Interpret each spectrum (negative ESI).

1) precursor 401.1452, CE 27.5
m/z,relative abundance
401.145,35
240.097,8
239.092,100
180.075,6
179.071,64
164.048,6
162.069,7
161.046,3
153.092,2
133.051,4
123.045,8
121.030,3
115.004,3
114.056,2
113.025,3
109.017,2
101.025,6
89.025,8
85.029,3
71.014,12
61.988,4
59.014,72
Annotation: Likely formula C18H26O10 ([M-H]-, ion C18H25O10-). Confidence 0.98.
Assigned peaks: 59.014 = C2H3O2-; 71.014 = C3H3O2-; 89.025 = C3H5O3-; 101.025 = C4H5O3-; 123.045 = C7H7O2-; 133.051 = C5H9O4-; 179.071 = C10H11O3-; 239.092 = C12H15O5-; 401.145 = C18H25O10- precursor

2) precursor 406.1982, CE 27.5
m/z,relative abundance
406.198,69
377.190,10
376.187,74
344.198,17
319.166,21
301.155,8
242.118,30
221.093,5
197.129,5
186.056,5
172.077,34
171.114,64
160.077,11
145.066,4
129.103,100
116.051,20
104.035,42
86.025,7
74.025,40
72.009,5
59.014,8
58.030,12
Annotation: Likely formula C20H29N3O6 ([M-H]-, ion C20H28N3O6-). Confidence 1.00.
Assigned peaks: 58.030 = C2H4NO-; 59.014 = C2H3O2-; 72.009 = C2H2NO2-; 74.025 = C2H4NO2-; 86.025 = C3H4NO2-; 104.035 = C3H6NO3-; 116.051 = C8H6N-; 129.103 = C6H13N2O-; 145.066 = C10H9O-; 160.077 = C10H10NO-; 171.114 = C8H15N2O2-; 172.077 = C11H10NO-; 221.093 = C11H13N2O3-; 344.198 = C19H26N3O3-; 406.198 = C20H28N3O6- precursor

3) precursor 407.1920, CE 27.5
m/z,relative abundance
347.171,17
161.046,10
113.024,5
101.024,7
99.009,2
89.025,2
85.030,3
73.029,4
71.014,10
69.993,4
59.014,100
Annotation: Composition C18H31O10-; not identified further. Confidence 1.00.
Assigned peaks: 59.014 = C2H3O2-; 71.014 = C3H3O2-; 101.024 = C4H5O3-; 113.024 = C5H5O3-; 161.046 = C6H9O5-

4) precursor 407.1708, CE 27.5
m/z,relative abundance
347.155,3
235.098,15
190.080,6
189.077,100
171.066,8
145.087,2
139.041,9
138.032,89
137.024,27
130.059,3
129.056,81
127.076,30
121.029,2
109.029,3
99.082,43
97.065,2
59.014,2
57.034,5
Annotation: Likely formula C21H28O8 ([M-H]-, ion C21H27O8-). Confidence 0.98.
Assigned peaks: 57.034 = C3H5O-; 99.082 = C6H11O-; 127.076 = C7H11O2-; 129.056 = C6H9O3-; 137.024 = C7H5O3-; 138.032 = C7H6O3-•; 139.041 = C7H7O3-; 171.066 = C8H11O4-; 189.077 = C8H13O5-; 235.098 = C13H15O4-

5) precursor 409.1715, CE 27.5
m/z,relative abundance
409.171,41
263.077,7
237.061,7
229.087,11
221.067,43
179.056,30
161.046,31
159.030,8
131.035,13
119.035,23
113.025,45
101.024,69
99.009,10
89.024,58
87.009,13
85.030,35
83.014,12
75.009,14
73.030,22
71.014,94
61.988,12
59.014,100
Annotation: Composition C17H29O11-; not identified further. Confidence 1.00.
Assigned peaks: 59.014 = C2H3O2-; 71.014 = C3H3O2-; 73.030 = C3H5O2-; 75.009 = C2H3O3-; 83.014 = C4H3O2-; 85.030 = C4H5O2-; 87.009 = C3H3O3-; 89.024 = C3H5O3-; 99.009 = C4H3O3-; 101.024 = C4H5O3-; 113.025 = C5H5O3-; 119.035 = C4H7O4-; 131.035 = C5H7O4-; 159.030 = C6H7O5-; 161.046 = C6H9O5-; 179.056 = C6H11O6-; 221.067 = C8H13O7-; 229.087 = C14H13O3-; 237.061 = C8H13O8-; 409.171 = C17H29O11- precursor

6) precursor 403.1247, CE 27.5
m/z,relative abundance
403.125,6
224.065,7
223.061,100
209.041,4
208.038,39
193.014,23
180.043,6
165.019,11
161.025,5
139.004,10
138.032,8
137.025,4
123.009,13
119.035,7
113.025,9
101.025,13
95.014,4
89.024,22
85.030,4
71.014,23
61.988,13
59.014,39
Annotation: Composition C17H23O11-; not identified further. Confidence 1.00.
Assigned peaks: 59.014 = C2H3O2-; 71.014 = C3H3O2-; 89.024 = C3H5O3-; 95.014 = C5H3O2-; 101.025 = C4H5O3-; 113.025 = C5H5O3-; 119.035 = C4H7O4-; 161.025 = C9H5O3-; 165.019 = C8H5O4-; 193.014 = C9H5O5-; 208.038 = C10H8O5-•; 223.061 = C11H11O5-; 403.125 = C17H23O11- precursor

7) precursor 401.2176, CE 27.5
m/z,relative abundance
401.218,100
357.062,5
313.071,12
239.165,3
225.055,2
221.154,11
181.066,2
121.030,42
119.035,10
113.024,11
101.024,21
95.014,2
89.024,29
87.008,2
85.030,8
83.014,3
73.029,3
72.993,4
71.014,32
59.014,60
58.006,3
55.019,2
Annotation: Likely formula C20H34O8 ([M-H]-, ion C20H33O8-). Confidence 0.95.
Assigned peaks: 59.014 = C2H3O2-; 71.014 = C3H3O2-; 72.993 = C2HO3-; 73.029 = C3H5O2-; 83.014 = C4H3O2-; 85.030 = C4H5O2-; 89.024 = C3H5O3-; 95.014 = C5H3O2-; 101.024 = C4H5O3-; 113.024 = C5H5O3-; 119.035 = C4H7O4-; 121.030 = C7H5O2-; 401.218 = C20H33O8- precursor

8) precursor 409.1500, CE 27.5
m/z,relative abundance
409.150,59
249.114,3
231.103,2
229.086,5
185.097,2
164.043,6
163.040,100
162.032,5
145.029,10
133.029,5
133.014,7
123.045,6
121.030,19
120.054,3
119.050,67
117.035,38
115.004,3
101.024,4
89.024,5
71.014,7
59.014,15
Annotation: Likely formula C20H26O9 ([M-H]-, ion C20H25O9-). Confidence 0.96.
Assigned peaks: 59.014 = C2H3O2-; 71.014 = C3H3O2-; 89.024 = C3H5O3-; 117.035 = C8H5O-; 119.050 = C8H7O-; 121.030 = C7H5O2-; 123.045 = C7H7O2-; 133.014 = C4H5O5-; 133.029 = C8H5O2-; 145.029 = C9H5O2-; 163.040 = C9H7O3-; 409.150 = C20H25O9- precursor

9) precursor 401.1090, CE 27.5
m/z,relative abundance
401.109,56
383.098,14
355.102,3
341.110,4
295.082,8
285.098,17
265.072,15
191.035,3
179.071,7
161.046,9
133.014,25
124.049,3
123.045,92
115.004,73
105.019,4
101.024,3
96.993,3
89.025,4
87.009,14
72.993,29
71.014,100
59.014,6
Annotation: Likely formula C17H22O11 ([M-H]-, ion C17H21O11-). Confidence 0.98.
Assigned peaks: 59.014 = C2H3O2-; 71.014 = C3H3O2-; 72.993 = C2HO3-; 87.009 = C3H3O3-; 115.004 = C4H3O4-; 123.045 = C7H7O2-; 133.014 = C4H5O5-; 161.046 = C6H9O5-; 179.071 = C10H11O3-; 265.072 = C13H13O6-; 401.109 = C17H21O11- precursor

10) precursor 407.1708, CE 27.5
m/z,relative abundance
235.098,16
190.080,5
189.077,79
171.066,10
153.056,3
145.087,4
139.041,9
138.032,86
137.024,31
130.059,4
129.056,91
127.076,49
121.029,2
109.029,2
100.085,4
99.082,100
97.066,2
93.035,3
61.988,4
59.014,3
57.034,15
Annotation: Likely formula C21H28O8 ([M-H]-, ion C21H27O8-). Confidence 0.98.
Assigned peaks: 57.034 = C3H5O-; 99.082 = C6H11O-; 127.076 = C7H11O2-; 129.056 = C6H9O3-; 137.024 = C7H5O3-; 138.032 = C7H6O3-•; 139.041 = C7H7O3-; 171.066 = C8H11O4-; 189.077 = C8H13O5-; 235.098 = C13H15O4-

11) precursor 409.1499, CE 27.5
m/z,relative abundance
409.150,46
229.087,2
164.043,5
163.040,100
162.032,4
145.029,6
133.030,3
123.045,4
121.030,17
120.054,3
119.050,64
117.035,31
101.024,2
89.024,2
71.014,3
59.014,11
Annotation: Likely formula C20H26O9 ([M-H]-, ion C20H25O9-). Confidence 0.98.
Assigned peaks: 59.014 = C2H3O2-; 117.035 = C8H5O-; 119.050 = C8H7O-; 121.030 = C7H5O2-; 123.045 = C7H7O2-; 145.029 = C9H5O2-; 163.040 = C9H7O3-; 409.150 = C20H25O9- precursor

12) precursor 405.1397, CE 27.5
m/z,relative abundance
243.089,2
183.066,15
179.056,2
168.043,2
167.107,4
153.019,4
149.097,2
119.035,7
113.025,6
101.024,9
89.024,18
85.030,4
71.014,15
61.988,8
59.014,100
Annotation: Likely formula C15H22O9 ([M+CH3COO]-, ion C17H25O11-). Confidence 0.81.
Assigned peaks: 59.014 = C2H3O2-; 71.014 = C3H3O2-; 89.024 = C3H5O3-; 101.024 = C4H5O3-; 113.025 = C5H5O3-; 119.035 = C4H7O4-; 167.107 = C10H15O2-; 183.066 = C9H11O4-
Ranked candidates for C17H26O11 [M-H]-: 8-O-acetylharpagide, CC(=O)OC1(C)CC(O)C2(O)C=COC(OC3OC(CO)C(O)C(O)C3O)C12 15%; none of these 85%

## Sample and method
Species named by the depositors: Bletilla striata
Mass spectrometer: Q Exactive
Title: Reference metabolome of Bletilla striata, several tissues, redundant spectra removed
